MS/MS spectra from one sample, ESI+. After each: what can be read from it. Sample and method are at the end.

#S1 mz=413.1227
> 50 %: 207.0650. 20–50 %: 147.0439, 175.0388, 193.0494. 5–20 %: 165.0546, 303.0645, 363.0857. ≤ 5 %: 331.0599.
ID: Ion formula probably C22H21O8+. Retention 310 s.
Fragment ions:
- 363.0857 C21H15O6+ loss of CH6O2
- 303.0645 C19H11O4+
- 207.0650 C11H11O4+
- 193.0494 C10H9O4+
- 175.0388 C10H7O3+
- 165.0546 C9H9O3+
- 147.0439 C9H7O2+

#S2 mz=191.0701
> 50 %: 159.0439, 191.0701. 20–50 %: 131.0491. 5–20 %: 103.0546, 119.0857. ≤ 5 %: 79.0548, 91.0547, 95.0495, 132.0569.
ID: Level 3: related to the [M+H-H2O]+ ion of Sinapyl alcohol, COc1cc(C=CCO)cc(OC)c1O, with -H2 (-2.0157 Da). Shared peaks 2, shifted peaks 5. Ion formula C11H11O3+. Treat the relationship as a lead only. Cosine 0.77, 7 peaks. Retention 316 s.
Fragment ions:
- 191.0701 precursor
- 159.0439 C10H7O2+ loss of CH4O
- 131.0491 C9H7O+ loss of C2H4O2
- 119.0857 C9H11+ loss of C2O3
- 103.0546 C8H7+ loss of C3H4O3
- 95.0495 C6H7O+ loss of C5H4O2
- 91.0547 C7H7+
- 79.0548 C6H7+

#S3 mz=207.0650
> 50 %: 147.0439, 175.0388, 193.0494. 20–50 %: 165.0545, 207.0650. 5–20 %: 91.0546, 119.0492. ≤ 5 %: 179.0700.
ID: The ion is C11H11O4+. Retention 315 s.
Fragment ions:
- 207.0650 precursor
- 193.0494 C10H9O4+ loss of CH2
- 175.0388 C10H7O3+ loss of CH4O
- 165.0545 C9H9O3+ loss of C2H2O
- 147.0439 C9H7O2+ loss of C2H4O2
- 119.0492 C8H7O+ loss of C3H4O3
- 91.0546 C7H7+

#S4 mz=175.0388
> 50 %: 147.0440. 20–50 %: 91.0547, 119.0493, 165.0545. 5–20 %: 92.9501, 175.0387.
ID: The ion is C10H7O3+. Retention 311 s.
Fragment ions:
- 175.0387 precursor
- 147.0440 C9H7O2+ loss of CO
- 119.0493 C8H7O+ loss of C2O2
- 91.0547 C7H7+ loss of C3O3

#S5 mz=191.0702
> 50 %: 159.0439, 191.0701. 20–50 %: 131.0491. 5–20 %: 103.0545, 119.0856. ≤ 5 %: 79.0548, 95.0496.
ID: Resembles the [M+H-H2O]+ spectrum of Sinapyl alcohol (COc1cc(C=CCO)cc(OC)c1O, m/z 193.0859); the precursor differs by -H2. (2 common, 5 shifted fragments) Ion formula C11H11O3+. The formula is firmer than the structure. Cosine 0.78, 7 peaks. Retention 310 s.
Fragment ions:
- 191.0701 precursor
- 159.0439 C10H7O2+ loss of CH4O
- 131.0491 C9H7O+ loss of C2H4O2
- 119.0856 C9H11+ loss of C2O3
- 103.0545 C8H7+ loss of C3H4O3
- 95.0496 C6H7O+ loss of C5H4O2
- 79.0548 C6H7+

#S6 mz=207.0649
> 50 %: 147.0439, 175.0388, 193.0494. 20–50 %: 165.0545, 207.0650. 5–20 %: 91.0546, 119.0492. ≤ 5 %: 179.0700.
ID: The ion is C11H11O4+. Retention 309 s.
Fragment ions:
- 207.0650 precursor
- 193.0494 C10H9O4+ loss of CH2
- 175.0388 C10H7O3+ loss of CH4O
- 165.0545 C9H9O3+ loss of C2H2O
- 147.0439 C9H7O2+ loss of C2H4O2
- 119.0492 C8H7O+ loss of C3H4O3
- 91.0546 C7H7+

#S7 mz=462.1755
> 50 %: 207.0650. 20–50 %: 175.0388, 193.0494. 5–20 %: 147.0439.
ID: Ion formula probably C23H28NO9+. Retention 315 s.
Fragment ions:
- 207.0650 C11H11O4+
- 193.0494 C10H9O4+
- 175.0388 C10H7O3+
- 147.0439 C9H7O2+

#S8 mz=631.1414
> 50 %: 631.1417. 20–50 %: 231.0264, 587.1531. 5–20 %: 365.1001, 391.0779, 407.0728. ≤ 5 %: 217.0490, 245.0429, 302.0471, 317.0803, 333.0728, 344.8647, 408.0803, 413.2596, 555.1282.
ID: C31H28NaO13+; most likely C31H28O13 as [M+Na]+. No structure assigned. Retention 310 s.
Chance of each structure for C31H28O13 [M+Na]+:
- COc1cc(C=CC(=O)O)ccc1OC(=Cc1ccc(OC(=Cc2cc(OC)c(O)c(OC)c2)C(=O)O)c(OC)c1)C(=O)O (in silico) (0.05)
- COc1cc(C=CC(=O)O)cc(-c2cc(C=C(Oc3c(OC)cc(C=CC(=O)O)cc3OC)C(=O)O)cc(OC)c2O)c1O (in silico) (0.03)
- COc1cc(C=CC(=O)O)ccc1OC(=Cc1cc(OC)c(O)c(-c2cc(C=CC(=O)O)c(O)c(OC)c2OC)c1)C(=O)O (in silico) (0.03)
- other (0.89)
Fragment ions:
- 631.1417 precursor
- 587.1531 C30H28NaO11+ loss of CO2
- 407.0728 C20H16NaO8+
- 365.1001 C19H18NaO6+
- 333.0728 C18H14NaO5+
- 317.0803 C20H13O4+
- 245.0429 C11H10NaO5+
- 231.0264 C10H8NaO5+
- 217.0490 C12H9O4+

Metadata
Species: Stachytarpheta cayennensis
Mass spectrometer: Q Exactive
Preparation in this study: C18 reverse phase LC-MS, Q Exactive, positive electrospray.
Extract: methanol-water (4:1)
Material: plant
Latitude and longitude as deposited: 21.62 N, 158.01 W
Method: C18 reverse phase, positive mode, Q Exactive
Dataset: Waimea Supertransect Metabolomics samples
